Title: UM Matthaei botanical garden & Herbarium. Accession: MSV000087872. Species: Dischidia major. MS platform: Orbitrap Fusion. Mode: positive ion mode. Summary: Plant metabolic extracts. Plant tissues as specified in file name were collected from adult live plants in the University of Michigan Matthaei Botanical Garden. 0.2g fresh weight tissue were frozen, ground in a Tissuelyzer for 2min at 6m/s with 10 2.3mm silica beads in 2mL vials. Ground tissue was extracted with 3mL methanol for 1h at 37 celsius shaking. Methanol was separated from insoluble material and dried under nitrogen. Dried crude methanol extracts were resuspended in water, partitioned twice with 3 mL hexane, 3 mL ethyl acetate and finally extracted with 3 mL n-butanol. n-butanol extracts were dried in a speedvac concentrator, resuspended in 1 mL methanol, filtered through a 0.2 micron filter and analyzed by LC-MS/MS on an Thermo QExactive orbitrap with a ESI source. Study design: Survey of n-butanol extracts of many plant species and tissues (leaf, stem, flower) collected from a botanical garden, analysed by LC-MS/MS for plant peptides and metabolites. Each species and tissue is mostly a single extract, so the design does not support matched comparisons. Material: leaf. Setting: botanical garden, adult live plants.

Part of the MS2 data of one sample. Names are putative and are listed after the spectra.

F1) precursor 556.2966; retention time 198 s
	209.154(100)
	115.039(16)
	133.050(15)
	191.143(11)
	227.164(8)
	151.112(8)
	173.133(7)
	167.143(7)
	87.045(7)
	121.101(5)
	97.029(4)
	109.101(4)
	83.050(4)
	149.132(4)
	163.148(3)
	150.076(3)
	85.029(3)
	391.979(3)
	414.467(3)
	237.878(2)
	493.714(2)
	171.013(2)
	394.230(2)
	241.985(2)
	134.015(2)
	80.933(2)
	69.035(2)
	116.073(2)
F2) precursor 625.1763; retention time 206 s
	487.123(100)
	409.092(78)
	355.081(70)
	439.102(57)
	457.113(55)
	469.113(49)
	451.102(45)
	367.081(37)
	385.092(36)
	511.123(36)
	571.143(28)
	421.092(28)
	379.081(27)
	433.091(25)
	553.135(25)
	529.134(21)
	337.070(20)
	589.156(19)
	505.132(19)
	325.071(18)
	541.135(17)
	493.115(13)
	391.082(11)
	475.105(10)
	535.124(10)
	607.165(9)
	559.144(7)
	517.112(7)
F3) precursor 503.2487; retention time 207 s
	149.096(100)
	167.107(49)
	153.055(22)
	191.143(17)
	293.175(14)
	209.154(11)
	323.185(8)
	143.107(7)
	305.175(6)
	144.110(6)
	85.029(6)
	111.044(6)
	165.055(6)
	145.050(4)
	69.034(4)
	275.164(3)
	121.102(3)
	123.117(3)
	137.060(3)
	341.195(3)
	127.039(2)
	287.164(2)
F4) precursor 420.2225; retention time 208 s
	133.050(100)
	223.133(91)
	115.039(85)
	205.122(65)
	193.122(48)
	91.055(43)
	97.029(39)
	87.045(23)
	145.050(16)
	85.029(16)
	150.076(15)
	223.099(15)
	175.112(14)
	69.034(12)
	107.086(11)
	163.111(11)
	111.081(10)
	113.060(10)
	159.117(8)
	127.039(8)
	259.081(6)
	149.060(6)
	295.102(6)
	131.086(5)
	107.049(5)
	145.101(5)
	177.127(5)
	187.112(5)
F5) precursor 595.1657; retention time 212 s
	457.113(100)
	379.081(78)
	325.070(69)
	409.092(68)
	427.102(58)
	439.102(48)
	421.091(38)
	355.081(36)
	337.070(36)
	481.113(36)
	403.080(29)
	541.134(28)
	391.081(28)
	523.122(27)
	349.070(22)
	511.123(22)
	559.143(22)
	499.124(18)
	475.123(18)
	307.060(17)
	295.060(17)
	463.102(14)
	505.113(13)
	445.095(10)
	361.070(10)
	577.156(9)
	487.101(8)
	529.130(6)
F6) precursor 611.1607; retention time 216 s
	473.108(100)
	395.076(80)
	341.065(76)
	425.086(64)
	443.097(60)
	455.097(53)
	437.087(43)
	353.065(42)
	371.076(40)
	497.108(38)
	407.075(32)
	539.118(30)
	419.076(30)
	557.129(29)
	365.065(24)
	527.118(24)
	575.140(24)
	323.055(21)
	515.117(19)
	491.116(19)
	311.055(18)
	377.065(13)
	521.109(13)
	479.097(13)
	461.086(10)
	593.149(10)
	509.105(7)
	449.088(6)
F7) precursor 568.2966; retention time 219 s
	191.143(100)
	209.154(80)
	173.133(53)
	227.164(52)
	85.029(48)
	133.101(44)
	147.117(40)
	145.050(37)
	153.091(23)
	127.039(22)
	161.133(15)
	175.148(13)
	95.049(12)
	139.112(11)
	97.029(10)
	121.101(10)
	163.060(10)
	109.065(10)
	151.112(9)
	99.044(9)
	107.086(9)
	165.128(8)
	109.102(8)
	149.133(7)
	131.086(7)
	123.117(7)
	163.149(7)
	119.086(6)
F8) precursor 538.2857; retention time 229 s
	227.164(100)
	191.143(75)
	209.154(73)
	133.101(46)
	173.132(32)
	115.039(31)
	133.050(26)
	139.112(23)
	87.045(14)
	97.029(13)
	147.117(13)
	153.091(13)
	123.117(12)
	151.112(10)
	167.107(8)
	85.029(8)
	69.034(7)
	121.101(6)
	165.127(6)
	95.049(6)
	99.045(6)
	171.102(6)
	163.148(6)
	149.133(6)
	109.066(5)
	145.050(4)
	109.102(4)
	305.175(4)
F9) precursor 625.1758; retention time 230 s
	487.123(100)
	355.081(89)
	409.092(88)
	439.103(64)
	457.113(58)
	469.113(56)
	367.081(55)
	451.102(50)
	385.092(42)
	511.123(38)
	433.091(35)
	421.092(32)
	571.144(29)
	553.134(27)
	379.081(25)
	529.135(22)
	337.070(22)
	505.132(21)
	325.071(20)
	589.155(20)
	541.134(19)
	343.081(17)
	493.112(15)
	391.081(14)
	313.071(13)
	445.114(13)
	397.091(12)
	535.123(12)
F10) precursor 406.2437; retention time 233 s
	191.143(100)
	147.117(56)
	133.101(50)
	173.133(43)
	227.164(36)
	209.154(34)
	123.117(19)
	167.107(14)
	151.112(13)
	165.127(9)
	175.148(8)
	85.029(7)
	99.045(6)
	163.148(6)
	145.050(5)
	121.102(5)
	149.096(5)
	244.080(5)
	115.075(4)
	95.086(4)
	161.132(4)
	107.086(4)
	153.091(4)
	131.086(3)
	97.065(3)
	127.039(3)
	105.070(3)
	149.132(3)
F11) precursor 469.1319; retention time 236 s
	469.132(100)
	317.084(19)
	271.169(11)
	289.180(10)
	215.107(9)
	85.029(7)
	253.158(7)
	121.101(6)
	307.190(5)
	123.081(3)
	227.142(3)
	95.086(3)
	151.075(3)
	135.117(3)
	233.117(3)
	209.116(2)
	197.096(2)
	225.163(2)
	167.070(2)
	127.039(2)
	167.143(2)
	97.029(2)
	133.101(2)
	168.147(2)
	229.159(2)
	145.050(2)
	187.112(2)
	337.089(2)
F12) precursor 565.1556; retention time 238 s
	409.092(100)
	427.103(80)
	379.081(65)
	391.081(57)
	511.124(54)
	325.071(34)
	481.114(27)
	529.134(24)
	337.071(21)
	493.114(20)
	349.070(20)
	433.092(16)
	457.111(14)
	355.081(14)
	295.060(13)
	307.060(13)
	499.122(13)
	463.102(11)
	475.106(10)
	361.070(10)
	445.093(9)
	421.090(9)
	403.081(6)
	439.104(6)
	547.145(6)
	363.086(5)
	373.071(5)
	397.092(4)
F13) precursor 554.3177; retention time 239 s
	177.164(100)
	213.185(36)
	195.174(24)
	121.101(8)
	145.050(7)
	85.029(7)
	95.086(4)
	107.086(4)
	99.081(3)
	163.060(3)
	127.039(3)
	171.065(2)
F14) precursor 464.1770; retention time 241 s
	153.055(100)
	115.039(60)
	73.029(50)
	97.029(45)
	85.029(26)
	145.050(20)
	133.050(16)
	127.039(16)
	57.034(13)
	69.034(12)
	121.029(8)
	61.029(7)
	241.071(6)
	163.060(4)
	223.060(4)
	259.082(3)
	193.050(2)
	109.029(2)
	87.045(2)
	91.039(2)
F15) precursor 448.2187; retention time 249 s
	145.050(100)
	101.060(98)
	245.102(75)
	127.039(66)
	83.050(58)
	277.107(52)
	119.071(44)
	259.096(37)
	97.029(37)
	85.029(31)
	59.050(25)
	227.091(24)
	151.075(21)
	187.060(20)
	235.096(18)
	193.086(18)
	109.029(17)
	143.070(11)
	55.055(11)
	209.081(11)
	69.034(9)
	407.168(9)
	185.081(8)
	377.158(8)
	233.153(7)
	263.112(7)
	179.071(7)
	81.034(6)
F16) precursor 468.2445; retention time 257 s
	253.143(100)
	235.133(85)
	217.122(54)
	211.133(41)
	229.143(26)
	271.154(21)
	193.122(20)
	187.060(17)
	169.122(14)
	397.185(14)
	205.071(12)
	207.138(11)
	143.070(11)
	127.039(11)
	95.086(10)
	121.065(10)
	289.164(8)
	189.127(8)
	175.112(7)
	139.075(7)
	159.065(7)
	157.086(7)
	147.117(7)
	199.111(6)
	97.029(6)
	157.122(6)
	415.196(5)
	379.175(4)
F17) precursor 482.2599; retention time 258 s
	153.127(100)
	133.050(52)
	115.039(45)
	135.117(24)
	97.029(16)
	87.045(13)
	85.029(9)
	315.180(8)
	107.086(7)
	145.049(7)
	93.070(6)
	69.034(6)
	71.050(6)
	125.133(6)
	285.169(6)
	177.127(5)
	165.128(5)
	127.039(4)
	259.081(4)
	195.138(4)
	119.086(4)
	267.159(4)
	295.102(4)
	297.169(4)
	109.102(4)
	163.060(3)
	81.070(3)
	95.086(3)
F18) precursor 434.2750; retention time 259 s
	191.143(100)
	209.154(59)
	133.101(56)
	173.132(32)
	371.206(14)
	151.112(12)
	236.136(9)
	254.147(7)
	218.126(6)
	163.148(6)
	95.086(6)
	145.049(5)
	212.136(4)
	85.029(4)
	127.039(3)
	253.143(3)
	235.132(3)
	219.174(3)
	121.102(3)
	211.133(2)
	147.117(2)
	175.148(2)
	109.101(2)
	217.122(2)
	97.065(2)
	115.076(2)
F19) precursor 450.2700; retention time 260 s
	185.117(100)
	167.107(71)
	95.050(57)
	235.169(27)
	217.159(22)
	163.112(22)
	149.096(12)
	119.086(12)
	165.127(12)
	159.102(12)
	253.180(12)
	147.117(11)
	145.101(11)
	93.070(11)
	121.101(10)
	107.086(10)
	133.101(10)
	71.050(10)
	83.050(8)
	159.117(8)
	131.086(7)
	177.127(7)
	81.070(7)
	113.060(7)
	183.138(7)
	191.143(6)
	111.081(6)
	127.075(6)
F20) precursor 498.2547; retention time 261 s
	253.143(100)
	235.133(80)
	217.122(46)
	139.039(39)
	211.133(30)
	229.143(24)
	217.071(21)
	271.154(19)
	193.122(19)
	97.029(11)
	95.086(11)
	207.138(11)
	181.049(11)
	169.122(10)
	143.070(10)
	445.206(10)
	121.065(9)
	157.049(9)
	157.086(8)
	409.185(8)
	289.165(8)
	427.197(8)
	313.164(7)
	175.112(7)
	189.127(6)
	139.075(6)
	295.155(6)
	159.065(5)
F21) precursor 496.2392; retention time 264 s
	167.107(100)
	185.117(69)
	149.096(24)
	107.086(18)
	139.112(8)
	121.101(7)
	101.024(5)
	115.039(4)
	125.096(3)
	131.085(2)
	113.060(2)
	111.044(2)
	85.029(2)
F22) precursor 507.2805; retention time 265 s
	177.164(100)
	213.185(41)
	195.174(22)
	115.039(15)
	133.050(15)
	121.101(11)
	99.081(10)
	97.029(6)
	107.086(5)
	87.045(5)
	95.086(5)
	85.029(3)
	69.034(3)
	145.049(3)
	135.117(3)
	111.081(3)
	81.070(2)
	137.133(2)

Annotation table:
F1 (556.2966): Ion formula probably C24H46NO13+.
Peak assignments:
227.164 = C13H23O3+
209.154 = C13H21O2+
191.143 = C13H19O+
173.133 = C13H17+
167.143 = C11H19O+
151.112 = C10H15O+
133.050 = C5H9O4+
121.101 = C9H13+
115.039 = C5H7O3+
109.101 = C8H13+
97.029 = C5H5O2+
87.045 = C4H7O2+
F2 (625.1763): Ion formula C28H33O16+; adduct and structure open.
Peak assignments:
607.165 = C28H31O15+ loss of H2O
589.156 = C28H29O14+ loss of 2 H2O
571.143 = C28H27O13+ loss of 3 H2O
559.144 = C27H27O13+ loss of CH6O3
553.135 = C28H25O12+ loss of H8O4
541.135 = C27H25O12+ loss of CH8O4
535.124 = C28H23O11+ loss of H10O5
529.134 = C26H25O12+ loss of C2H8O4
511.123 = C26H23O11+
493.115 = C26H21O10+
487.123 = C24H23O11+
475.105 = C26H19O9+
457.113 = C23H21O10+
385.092 = C20H17O8+
367.081 = C20H15O7+
355.081 = C19H15O7+
337.070 = C19H13O6+
325.071 = C18H13O6+
F3 (503.2487): Ion formula C24H39O11+; adduct and structure open.
Peak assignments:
323.185 = C18H27O5+
305.175 = C18H25O4+
293.175 = C17H25O4+
209.154 = C13H21O2+
191.143 = C13H19O+
167.107 = C10H15O2+
165.055 = C9H9O3+
153.055 = C8H9O3+
149.096 = C10H13O+
143.107 = C8H15O2+
111.044 = C6H7O2+
85.029 = C4H5O2+
F4 (420.2225): C19H34NO9+; most likely C19H30O9 as [M+NH4]+. No structure assigned. (p = 0.96).
Peak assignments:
295.102 = C11H19O9+
259.081 = C11H15O7+
223.133 = C13H19O3+
223.099 = C15H13NO+•
205.122 = C13H17O2+
193.122 = C12H17O2+
187.112 = C13H15O+
177.127 = C12H17O+
175.112 = C12H15O+
163.111 = C11H15O+
159.117 = C12H15+
150.076 = C5H12NO4+
149.060 = C9H9O2+
145.101 = C11H13+
145.050 = C6H9O4+
133.050 = C5H9O4+
131.086 = C10H11+
115.039 = C5H7O3+
113.060 = C6H9O2+
111.081 = C7H11O+
107.086 = C8H11+
107.049 = C7H7O+
97.029 = C5H5O2+
91.055 = C7H7+
87.045 = C4H7O2+
85.029 = C4H5O2+
69.034 = C4H5O+
F5 (595.1657): Putatively Vicenin 2 (C27H30O15, [M+H]+): O=c1cc(-c2ccc(O)cc2)oc2c(C3OC(CO)C(O)C(O)C3O)c(O)c(C3OC(CO)C(O)C(O)C3O)c(O)c12.
Peak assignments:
559.143 = C27H27O13+ loss of 2 H2O
541.134 = C27H25O12+ loss of 3 H2O
523.122 = C27H23O11+ loss of H8O4
511.123 = C26H23O11+ loss of CH8O4
505.113 = C27H21O10+ loss of H10O5
499.124 = C25H23O11+ loss of C2H8O4
481.113 = C25H21O10+
463.102 = C25H19O9+
457.113 = C23H21O10+
445.095 = C25H17O8+
427.102 = C22H19O9+
355.081 = C19H15O7+
337.070 = C19H13O6+
325.070 = C18H13O6+
307.060 = C18H11O5+
295.060 = C17H11O5+
F6 (611.1607): Ion formula C27H31O16+; adduct and structure open. (p = 1.00).
Peak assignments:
593.149 = C27H29O15+ loss of H2O
575.140 = C27H27O14+ loss of 2 H2O
557.129 = C27H25O13+ loss of 3 H2O
539.118 = C27H23O12+ loss of H8O4
527.118 = C26H23O12+ loss of CH8O4
521.109 = C27H21O11+ loss of H10O5
515.117 = C25H23O12+ loss of C2H8O4
497.108 = C25H21O11+
479.097 = C25H19O10+
473.108 = C23H21O11+
461.086 = C25H17O9+
449.088 = C24H17O9+
443.097 = C22H19O10+
371.076 = C19H15O8+
353.065 = C19H13O7+
341.065 = C18H13O7+
323.055 = C18H11O6+
311.055 = C17H11O6+
F7 (568.2966): C25H46NO13+; most likely C25H42O13 as [M+NH4]+. No structure assigned.
Peak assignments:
227.164 = C13H23O3+
209.154 = C13H21O2+
191.143 = C13H19O+
175.148 = C13H19+
173.133 = C13H17+
165.128 = C11H17O+
163.149 = C12H19+
163.060 = C6H11O5+
161.133 = C12H17+
153.091 = C9H13O2+
151.112 = C10H15O+
149.133 = C11H17+
147.117 = C11H15+
145.050 = C6H9O4+
139.112 = C9H15O+
133.101 = C10H13+
131.086 = C10H11+
123.117 = C9H15+
121.101 = C9H13+
119.086 = C9H11+
109.102 = C8H13+
109.065 = C7H9O+
107.086 = C8H11+
99.044 = C5H7O2+
97.029 = C5H5O2+
95.049 = C6H7O+
85.029 = C4H5O2+
F8 (538.2857): C24H44NO12+; most likely C24H40O12 as [M+NH4]+. No structure assigned. (p = 0.98).
Peak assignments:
227.164 = C13H23O3+
209.154 = C13H21O2+
191.143 = C13H19O+
173.132 = C13H17+
171.102 = C9H15O3+
167.107 = C10H15O2+
165.127 = C11H17O+
163.148 = C12H19+
153.091 = C9H13O2+
151.112 = C10H15O+
149.133 = C11H17+
147.117 = C11H15+
139.112 = C9H15O+
133.101 = C10H13+
133.050 = C5H9O4+
123.117 = C9H15+
121.101 = C9H13+
115.039 = C5H7O3+
109.066 = C7H9O+
99.045 = C5H7O2+
97.029 = C5H5O2+
95.049 = C6H7O+
87.045 = C4H7O2+
85.029 = C4H5O2+
69.034 = C4H5O+
F9 (625.1758): Ion formula C28H33O16+; adduct and structure open. (p = 1.00).
Peak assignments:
589.155 = C28H29O14+ loss of 2 H2O
571.144 = C28H27O13+ loss of 3 H2O
553.134 = C28H25O12+ loss of H8O4
541.134 = C27H25O12+ loss of CH8O4
535.123 = C28H23O11+ loss of H10O5
529.135 = C26H25O12+ loss of C2H8O4
511.123 = C26H23O11+
505.132 = C24H25O12+
493.112 = C26H21O10+
487.123 = C24H23O11+
457.113 = C23H21O10+
445.114 = C22H21O10+
397.091 = C21H17O8+
385.092 = C20H17O8+
367.081 = C20H15O7+
355.081 = C19H15O7+
343.081 = C18H15O7+
337.070 = C19H13O6+
325.071 = C18H13O6+
313.071 = C17H13O6+
F10 (406.2437): C19H36NO8+; most likely C19H32O8 as [M+NH4]+. No structure assigned.
Peak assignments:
227.164 = C13H23O3+
209.154 = C13H21O2+
191.143 = C13H19O+
175.148 = C13H19+
173.133 = C13H17+
167.107 = C10H15O2+
165.127 = C11H17O+
163.148 = C12H19+
151.112 = C10H15O+
149.096 = C10H13O+
147.117 = C11H15+
145.050 = C6H9O4+
133.101 = C10H13+
123.117 = C9H15+
121.102 = C9H13+
115.075 = C6H11O2+
99.045 = C5H7O2+
95.086 = C7H11+
85.029 = C4H5O2+
F11 (469.1319): C19H26NaO12+; most likely C19H26O12 as [M+Na]+. No structure assigned.
Peak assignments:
469.132 = C19H26NaO12+ precursor
337.089 = C14H18NaO8+
317.084 = C11H18NaO9+
233.117 = C14H17O3+
229.159 = C16H21O+
227.142 = C16H19O+
215.107 = C14H15O2+
209.116 = C12H17O3+
197.096 = C14H13O+
187.112 = C13H15O+
167.143 = C11H19O+
167.070 = C9H11O3+
151.075 = C9H11O2+
145.050 = C6H9O4+
135.117 = C10H15+
133.101 = C10H13+
123.081 = C8H11O+
121.101 = C9H13+
97.029 = C5H5O2+
95.086 = C7H11+
85.029 = C4H5O2+
F12 (565.1556): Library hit: Isoschaftoside; C26H28O14; [M+H]+; O=c1cc(-c2ccc(O)cc2)oc2c(C3OC(CO)C(O)C(O)C3O)c(O)c(C3OCC(O)C(O)C3O)c(O)c12. Could also be Schaftoside (O=c1cc(-c2ccc(O)cc2)oc2c(C3OCC(O)C(O)C3O)c(O)c(C3OC(CO)C(O)C(O)C3O)c(O)c12).
Peak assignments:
529.134 = C26H25O12+ loss of 2 H2O
511.124 = C26H23O11+ loss of 3 H2O
499.122 = C25H23O11+ loss of CH6O3
493.114 = C26H21O10+ loss of H8O4
481.114 = C25H21O10+ loss of CH8O4
463.102 = C25H19O9+
445.093 = C25H17O8+
439.104 = C23H19O9+
433.092 = C24H17O8+
427.103 = C22H19O9+
403.081 = C23H15O7+
355.081 = C19H15O7+
337.071 = C19H13O6+
325.071 = C18H13O6+
307.060 = C18H11O5+
295.060 = C17H11O5+
F13 (554.3177): C25H48NO12+; most likely C25H44O12 as [M+NH4]+. No structure assigned.
Peak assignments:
213.185 = C13H25O2+
195.174 = C13H23O+
177.164 = C13H21+
145.050 = C6H9O4+
121.101 = C9H13+
85.029 = C4H5O2+
F14 (464.1770): Gaultherin, C19H26O12, [M+NH4]+, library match (level 2). SMILES COC(=O)c1ccccc1OC1OC(COC2OCC(O)C(O)C2O)C(O)C(O)C1O Stereochemistry is not determined.
Peak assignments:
259.082 = C11H15O7+
241.071 = C11H13O6+
223.060 = C11H11O5+
193.050 = C10H9O4+
163.060 = C6H11O5+
153.055 = C8H9O3+
145.050 = C6H9O4+
133.050 = C5H9O4+
121.029 = C7H5O2+
115.039 = C5H7O3+
109.029 = C6H5O2+
97.029 = C5H5O2+
91.039 = C3H7O3+
87.045 = C4H7O2+
85.029 = C4H5O2+
73.029 = C3H5O2+
69.034 = C4H5O+
61.029 = C2H5O2+
57.034 = C3H5O+
F15 (448.2187): C20H34NO10+; most likely C20H30O10 as [M+NH4]+. No structure assigned. (p = 0.99).
Peak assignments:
377.158 = C20H25O7+ loss of H9NO3
263.112 = C11H19O7+
245.102 = C11H17O6+
235.096 = C13H15O4+
233.153 = C15H21O2+
227.091 = C11H15O5+
209.081 = C11H13O4+
193.086 = C11H13O3+
187.060 = C8H11O5+
185.081 = C9H13O4+
179.071 = C10H11O3+
151.075 = C9H11O2+
145.050 = C6H9O4+
143.070 = C7H11O3+
119.071 = C5H11O3+
109.029 = C6H5O2+
101.060 = C5H9O2+
97.029 = C5H5O2+
85.029 = C4H5O2+
83.050 = C5H7O+
81.034 = C5H5O+
69.034 = C4H5O+
59.050 = C3H7O+
55.055 = C4H7+
F16 (468.2445): C20H38NO11+; most likely C20H34O11 as [M+NH4]+. No structure assigned. (p = 0.96).
Peak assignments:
415.196 = C20H31O9+ loss of 2 H2O + NH3
397.185 = C20H29O8+ loss of H9NO3
379.175 = C20H27O7+ loss of H11NO4
289.164 = C14H25O6+
271.154 = C14H23O5+
253.143 = C14H21O4+
235.133 = C14H19O3+
229.143 = C12H21O4+
217.122 = C14H17O2+
211.133 = C12H19O3+
207.138 = C13H19O2+
205.071 = C8H13O6+
199.111 = C14H15O+
193.122 = C12H17O2+
189.127 = C13H17O+
187.060 = C8H11O5+
175.112 = C12H15O+
169.122 = C10H17O2+
159.065 = C7H11O4+
157.122 = C9H17O2+
157.086 = C8H13O3+
147.117 = C11H15+
143.070 = C7H11O3+
139.075 = C8H11O2+
121.065 = C8H9O+
97.029 = C5H5O2+
95.086 = C7H11+
F17 (482.2599): C21H40NO11+; most likely C21H36O11 as [M+NH4]+. No structure assigned. (p = 0.99).
Peak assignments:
315.180 = C16H27O6+
285.169 = C15H25O5+
259.081 = C11H15O7+
195.138 = C12H19O2+
177.127 = C12H17O+
165.128 = C11H17O+
153.127 = C10H17O+
145.049 = C6H9O4+
135.117 = C10H15+
133.050 = C5H9O4+
125.133 = C9H17+
119.086 = C9H11+
115.039 = C5H7O3+
107.086 = C8H11+
97.029 = C5H5O2+
93.070 = C7H9+
87.045 = C4H7O2+
85.029 = C4H5O2+
71.050 = C4H7O+
69.034 = C4H5O+
F18 (434.2750): Level 3: related to the [M+NH4]+ ion of a known compound, CC(=O)CCC1=C(C)C(OC2OC(CO)C(O)C(O)C2O)C(O)CC1(C)C, with +C2H4 (+28.0313 Da). So [M+NH4]+ of C21H36O8. The scaffold is a hypothesis.
Peak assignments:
371.206 = C19H31O7+ loss of C2H9NO
219.174 = C15H23O+
209.154 = C13H21O2+
191.143 = C13H19O+
175.148 = C13H19+
173.132 = C13H17+
163.148 = C12H19+
151.112 = C10H15O+
147.117 = C11H15+
145.049 = C6H9O4+
133.101 = C10H13+
121.102 = C9H13+
109.101 = C8H13+
97.065 = C6H9O+
95.086 = C7H11+
85.029 = C4H5O2+
F19 (450.2700): C21H40NO9+; most likely C21H36O9 as [M+NH4]+. No structure assigned.
Peak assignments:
253.180 = C15H25O3+
235.169 = C15H23O2+
217.159 = C15H21O+
191.143 = C13H19O+
185.117 = C10H17O3+
183.138 = C11H19O2+
177.127 = C12H17O+
167.107 = C10H15O2+
165.127 = C11H17O+
163.112 = C11H15O+
159.117 = C12H15+
159.102 = C8H15O3+
149.096 = C10H13O+
147.117 = C11H15+
145.101 = C11H13+
133.101 = C10H13+
131.086 = C10H11+
127.075 = C7H11O2+
121.101 = C9H13+
119.086 = C9H11+
113.060 = C6H9O2+
111.081 = C7H11O+
107.086 = C8H11+
95.050 = C6H7O+
93.070 = C7H9+
83.050 = C5H7O+
81.070 = C6H9+
71.050 = C4H7O+
F20 (498.2547): C21H40NO12+; most likely C21H36O12 as [M+NH4]+. No structure assigned.
Peak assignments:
445.206 = C21H33O10+ loss of 2 H2O + NH3
427.197 = C21H31O9+ loss of H9NO3
409.185 = C21H29O8+ loss of H11NO4
289.165 = C14H25O6+
271.154 = C14H23O5+
253.143 = C14H21O4+
235.133 = C14H19O3+
229.143 = C12H21O4+
217.122 = C14H17O2+
217.071 = C9H13O6+
211.133 = C12H19O3+
207.138 = C13H19O2+
193.122 = C12H17O2+
189.127 = C13H17O+
181.049 = C9H9O4+
175.112 = C12H15O+
169.122 = C10H17O2+
159.065 = C7H11O4+
157.086 = C8H13O3+
157.049 = C7H9O4+
143.070 = C7H11O3+
139.075 = C8H11O2+
139.039 = C7H7O3+
121.065 = C8H9O+
97.029 = C5H5O2+
95.086 = C7H11+
F21 (496.2392): C21H38NO12+; most likely C21H34O12 as [M+NH4]+. No structure assigned. (p = 0.96).
Peak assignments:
185.117 = C10H17O3+
167.107 = C10H15O2+
149.096 = C10H13O+
139.112 = C9H15O+
121.101 = C9H13+
107.086 = C8H11+
101.024 = C4H5O3+
F22 (507.2805): Ion formula C24H43O11+; adduct and structure open. Class: Prenol lipids. (p = 1.00).
Peak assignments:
213.185 = C13H25O2+
195.174 = C13H23O+
177.164 = C13H21+
133.050 = C5H9O4+
121.101 = C9H13+
115.039 = C5H7O3+
107.086 = C8H11+
99.081 = C6H11O+
97.029 = C5H5O2+
95.086 = C7H11+
87.045 = C4H7O2+
